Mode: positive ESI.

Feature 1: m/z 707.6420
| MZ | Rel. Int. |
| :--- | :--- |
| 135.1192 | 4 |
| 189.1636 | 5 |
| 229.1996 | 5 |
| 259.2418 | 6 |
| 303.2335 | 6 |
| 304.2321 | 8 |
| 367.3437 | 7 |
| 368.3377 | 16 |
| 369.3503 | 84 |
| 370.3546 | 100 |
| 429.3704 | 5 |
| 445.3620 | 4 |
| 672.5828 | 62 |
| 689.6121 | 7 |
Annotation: Unassigned. RT 9.2 min.

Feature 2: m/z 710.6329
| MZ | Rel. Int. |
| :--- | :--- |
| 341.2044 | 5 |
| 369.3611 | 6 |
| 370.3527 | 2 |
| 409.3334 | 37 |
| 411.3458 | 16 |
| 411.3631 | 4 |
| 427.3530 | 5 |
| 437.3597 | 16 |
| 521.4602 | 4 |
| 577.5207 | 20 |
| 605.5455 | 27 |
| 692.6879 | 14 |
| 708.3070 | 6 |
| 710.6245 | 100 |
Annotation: Lipid: TG 40:1 (C43H80O6, [M+NH4]+). RT 9.2 min.
Peaks: 409.3334 C25H45O4+; 411.3458 C25H47O4+; 521.4602 C33H61O4+; 577.5207 C37H69O4+; 710.6245 C43H84NO6+ precursor

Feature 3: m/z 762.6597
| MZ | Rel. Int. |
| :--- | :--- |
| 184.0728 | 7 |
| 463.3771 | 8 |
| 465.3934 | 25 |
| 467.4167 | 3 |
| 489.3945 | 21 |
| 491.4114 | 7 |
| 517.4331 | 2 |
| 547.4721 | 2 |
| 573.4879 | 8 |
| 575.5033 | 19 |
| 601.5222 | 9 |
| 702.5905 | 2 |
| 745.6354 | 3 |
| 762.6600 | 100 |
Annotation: Lipid: TG 44:3 (C47H84O6, [M+NH4]+). RT 9.3 min.
Peaks: 463.3771 C29H51O4+; 465.3934 C29H53O4+; 489.3945 C31H53O4+; 491.4114 C31H55O4+; 547.4721 C35H63O4+; 573.4879 C37H65O4+; 575.5033 C37H67O4+; 601.5222 C39H69O4+; 745.6354 C47H85O6+ (loss of NH3); 762.6600 C47H88NO6+ precursor

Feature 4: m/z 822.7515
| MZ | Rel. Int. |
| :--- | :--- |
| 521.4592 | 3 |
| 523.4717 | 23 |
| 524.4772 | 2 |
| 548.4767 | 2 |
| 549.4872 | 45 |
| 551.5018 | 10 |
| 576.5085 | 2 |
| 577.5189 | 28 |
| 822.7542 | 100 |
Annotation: [M+NH4]+ of TG 48:1, C51H96O6 (rule-based lipid annotation). Sum composition; the individual chains are not resolved. RT 9.3 min.
Peaks: 521.4592 C33H61O4+; 523.4717 C33H63O4+; 549.4872 C35H65O4+; 551.5018 C35H67O4+; 577.5189 C37H69O4+; 822.7542 C51H100NO6+ precursor

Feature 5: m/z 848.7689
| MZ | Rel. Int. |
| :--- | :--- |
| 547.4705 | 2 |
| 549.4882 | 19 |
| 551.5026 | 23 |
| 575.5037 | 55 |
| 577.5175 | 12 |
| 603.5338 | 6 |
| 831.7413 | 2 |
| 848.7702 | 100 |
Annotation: triacylglycerol; TG 50:2; C53H98O6; [M+NH4]+. Sum composition; the individual chains are not resolved. RT 9.3 min.
Peaks: 549.4882 C35H65O4+; 551.5026 C35H67O4+; 575.5037 C37H67O4+; 577.5175 C37H69O4+; 603.5338 C39H71O4+; 848.7702 C53H102NO6+ precursor

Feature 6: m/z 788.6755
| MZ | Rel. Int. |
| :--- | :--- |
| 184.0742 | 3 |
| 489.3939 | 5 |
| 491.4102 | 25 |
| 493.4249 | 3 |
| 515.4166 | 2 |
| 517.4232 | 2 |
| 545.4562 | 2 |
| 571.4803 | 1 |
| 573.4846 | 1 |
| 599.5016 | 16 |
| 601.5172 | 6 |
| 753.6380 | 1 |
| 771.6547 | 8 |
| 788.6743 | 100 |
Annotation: Level 3: TG 46:4 | C49H86O6 | [M+NH4]+. RT 9.4 min.
Peaks: 489.3939 C31H53O4+; 491.4102 C31H55O4+; 493.4249 C31H57O4+; 517.4232 C33H57O4+; 545.4562 C35H61O4+; 573.4846 C37H65O4+; 599.5016 C39H67O4+; 601.5172 C39H69O4+; 771.6547 C49H87O6+ (loss of NH3); 788.6743 C49H90NO6+ precursor

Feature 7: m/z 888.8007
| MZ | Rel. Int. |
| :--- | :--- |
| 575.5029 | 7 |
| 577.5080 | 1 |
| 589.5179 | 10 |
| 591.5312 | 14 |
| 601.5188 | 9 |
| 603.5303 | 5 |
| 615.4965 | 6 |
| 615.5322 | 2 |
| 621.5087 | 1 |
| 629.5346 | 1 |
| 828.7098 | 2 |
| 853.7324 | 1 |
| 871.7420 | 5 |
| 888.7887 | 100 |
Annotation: Level 3: TG 53:3 | C56H102O6 | [M+NH4]+. Only the total of carbons and double bonds is known. RT 9.5 min.
Peaks: 575.5029 C37H67O4+; 589.5179 C38H69O4+; 591.5312 C38H71O4+; 601.5188 C39H69O4+; 615.5322 C40H71O4+; 621.5087 C38H69O6+

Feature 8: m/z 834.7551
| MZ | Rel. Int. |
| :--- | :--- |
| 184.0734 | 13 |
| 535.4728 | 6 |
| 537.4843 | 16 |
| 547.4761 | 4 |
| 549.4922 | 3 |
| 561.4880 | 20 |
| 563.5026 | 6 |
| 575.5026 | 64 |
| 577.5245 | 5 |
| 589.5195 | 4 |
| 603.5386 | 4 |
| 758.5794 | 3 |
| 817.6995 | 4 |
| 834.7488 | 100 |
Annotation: triacylglycerol; TG 49:2; C52H96O6; [M+NH4]+. Only the total of carbons and double bonds is known. RT 9.6 min.
Peaks: 535.4728 C34H63O4+; 547.4761 C35H63O4+; 561.4880 C36H65O4+; 563.5026 C36H67O4+; 575.5026 C37H67O4+; 589.5195 C38H69O4+; 603.5386 C39H71O4+; 834.7488 C52H100NO6+ precursor

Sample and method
Species named by the depositors: Homo sapiens/Rattus norvegicus
Study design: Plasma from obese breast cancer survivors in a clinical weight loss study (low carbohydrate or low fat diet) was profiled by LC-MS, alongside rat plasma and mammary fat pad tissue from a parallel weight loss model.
Method: QTOF positive mode
Dataset: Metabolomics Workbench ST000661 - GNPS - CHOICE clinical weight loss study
